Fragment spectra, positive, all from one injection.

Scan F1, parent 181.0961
93.0482;56
92.0520;35
76.0279;44
70.0652;999 C4H8N+
68.0469;79
67.0553;34
62.0122;93
57.0553;114
56.0494;180 C3H6N+
55.0517;70
55.0414;50
Ion formula C9H13N2O2+; adduct and structure open. Eluted at 40 s.

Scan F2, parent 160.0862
116.0515;67
89.0387;325 C7H5+ loss of C2H5N3
77.0258;46
76.0161;120
75.0228;401
74.0157;627
67.0277;73 C3H3N2+ loss of C6H7N
65.0391;165 C5H5+ loss of C4H5N3
64.0242;206
63.0232;999 C5H3+ loss of C4H7N3
62.0143;129
61.0069;150
53.0127;120 C2HN2+
51.0232;515 C4H3+
Likely formula C9H9N3 ([M+H]+, ion C9H10N3+). Eluted at 50 s.

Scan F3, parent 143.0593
141.0562;112
89.0338;137
88.0298;76
86.0125;49
76.0144;154
75.0193;451
74.0145;377
73.0043;94
68.0516;73
65.0388;81 C5H5+ loss of C4H2N2
64.0169;386 C4H2N+ loss of C5H5N
63.0224;999 C5H3+ loss of C4H4N2
62.0154;389
61.0033;113
57.9328;41
55.9333;73
52.0247;94
51.0224;288 C4H3+ loss of C5H4N2
50.0145;130
Ion formula C9H7N2+; adduct and structure open. Another ion of the same compound would help confirm this. Eluted at 51 s.

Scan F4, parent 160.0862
101.0297;106
90.0381;37
89.0395;266 C7H5+ loss of C2H5N3
88.0360;37
88.0273;33
76.0194;195
75.0210;432
75.0083;88
74.0139;221
66.0317;86
65.0377;65 C5H5+ loss of C4H5N3
64.0175;344 C4H2N+ loss of C5H8N2
63.0215;999 C5H3+ loss of C4H7N3
53.0007;75
52.0193;34
51.0230;434 C4H3+
Likely formula C9H9N3 ([M+H]+, ion C9H10N3+). Eluted at 51 s.

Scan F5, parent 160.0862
99.0102;68
91.0546;30
89.0387;519 C7H5+ loss of C2H5N3
88.0167;104
87.0253;85
76.0184;206
75.0220;555
74.8790;47
74.0142;215
65.0381;157 C5H5+ loss of C4H5N3
64.0245;126
64.0177;173 C4H2N+ loss of C5H8N2
63.0226;999 C5H3+ loss of C4H7N3
62.0154;78
52.0145;33
51.0217;109 C4H3+
50.0129;73
Likely formula C9H9N3 ([M+H]+, ion C9H10N3+). Eluted at 51 s.

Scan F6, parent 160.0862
115.0420;68
102.0349;179 C7H4N+ loss of C2H6N2
89.0380;771 C7H5+ loss of C2H5N3
76.0266;207
75.0224;527
74.0108;64
67.0314;46
65.0377;191 C5H5+ loss of C4H5N3
64.0298;224
64.0181;64 C4H2N+ loss of C5H8N2
63.0237;999 C5H3+ loss of C4H7N3
62.0156;150
61.0091;38
52.0250;88
51.0224;356 C4H3+
50.0145;109
Likely formula C9H9N3 ([M+H]+, ion C9H10N3+). Eluted at 52 s.

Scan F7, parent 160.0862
117.0555;52
101.0242;110
90.0417;105
89.0382;965 C7H5+ loss of C2H5N3
88.0287;78
88.0152;140
77.0364;155
76.0272;78
75.0222;782
74.0176;188
66.0428;76
66.0319;149
65.0214;95
63.0231;999 C5H3+ loss of C4H7N3
52.0247;81
51.0227;237 C4H3+
50.0159;168
Likely formula C9H9N3 ([M+H]+, ion C9H10N3+). Eluted at 52 s.

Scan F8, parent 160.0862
92.0550;179
90.0385;75
89.0393;751 C7H5+ loss of C2H5N3
88.0355;41
88.0188;59
87.0230;58
86.0135;54
78.0275;54
77.0373;84 C6H5+ loss of C3H5N3
77.0161;106
76.0165;309
75.0197;276
74.0149;727
67.0254;37
66.0319;175
65.0387;86 C5H5+ loss of C4H5N3
64.0245;117
63.0220;999 C5H3+ loss of C4H7N3
62.0126;176
52.0199;132
51.0222;447 C4H3+
Likely formula C9H9N3 ([M+H]+, ion C9H10N3+). Eluted at 53 s.

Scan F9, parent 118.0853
61.0065;340
59.0682;333
58.0649;999 C3H8N+ loss of C2H4O2
55.9346;44
53.9376;73
52.0172;482 C3H2N+ loss of C2H10O2
51.0214;728 C4H3+ loss of CH9NO2
50.0148;433
Ion formula C5H12NO2+; adduct and structure open. Eluted at 53 s.

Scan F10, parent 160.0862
89.0378;589 C7H5+ loss of C2H5N3
78.0292;40
77.0391;141 C6H5+ loss of C3H5N3
76.0162;147
75.0189;266
74.0144;739
68.9812;118
66.0288;77
65.0394;114 C5H5+ loss of C4H5N3
64.9684;133
64.0188;207 C4H2N+ loss of C5H8N2
63.0215;999 C5H3+ loss of C4H7N3
62.0141;204
57.9344;42
55.9282;39
52.0175;130 C3H2N+
51.0231;300 C4H3+
50.0137;76
Likely formula C9H9N3 ([M+H]+, ion C9H10N3+). Eluted at 54 s.

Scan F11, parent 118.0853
75.0201;318
64.0183;283
58.0646;999 C3H8N+ loss of C2H4O2
55.9385;82
51.0215;895 C4H3+ loss of CH9NO2
51.0093;264
50.0148;502
Ion formula C5H12NO2+; adduct and structure open. Eluted at 55 s.

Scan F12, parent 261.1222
172.0475;30
153.0616;43
150.9508;46
126.0466;42
125.0709;32
109.0741;33
108.0511;63
107.0473;418 C7H7O+
97.0712;112
92.0583;33
91.0532;323 C7H7+
89.0370;44 C7H5+
81.0326;36
79.0544;226 C6H7+
78.0415;67
77.0383;999 C6H5+
71.0690;38
70.0645;908 C4H8N+
68.0440;63
67.0387;37
65.0379;125 C5H5+
58.0638;53 C3H8N+
58.0240;36
56.0503;42 C3H6N+
55.0165;160 C3H3O+
51.0217;93 C4H3+
[M+H]+ of C14H16N2O3: cyclo(tyrosyl-prolyl), O=C1NC(Cc2ccc(O)cc2)C(=O)N2CCCC12, or an isomer much like it. Eluted at 60 s.
Structure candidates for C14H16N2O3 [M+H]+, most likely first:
- cyclo(tyrosyl-prolyl), O=C1NC(Cc2ccc(O)cc2)C(=O)N2CCCC12 0.91
- not listed 0.09

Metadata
Source: Antarctic bacteria
Acquired on: Agilent QTOF
Preparation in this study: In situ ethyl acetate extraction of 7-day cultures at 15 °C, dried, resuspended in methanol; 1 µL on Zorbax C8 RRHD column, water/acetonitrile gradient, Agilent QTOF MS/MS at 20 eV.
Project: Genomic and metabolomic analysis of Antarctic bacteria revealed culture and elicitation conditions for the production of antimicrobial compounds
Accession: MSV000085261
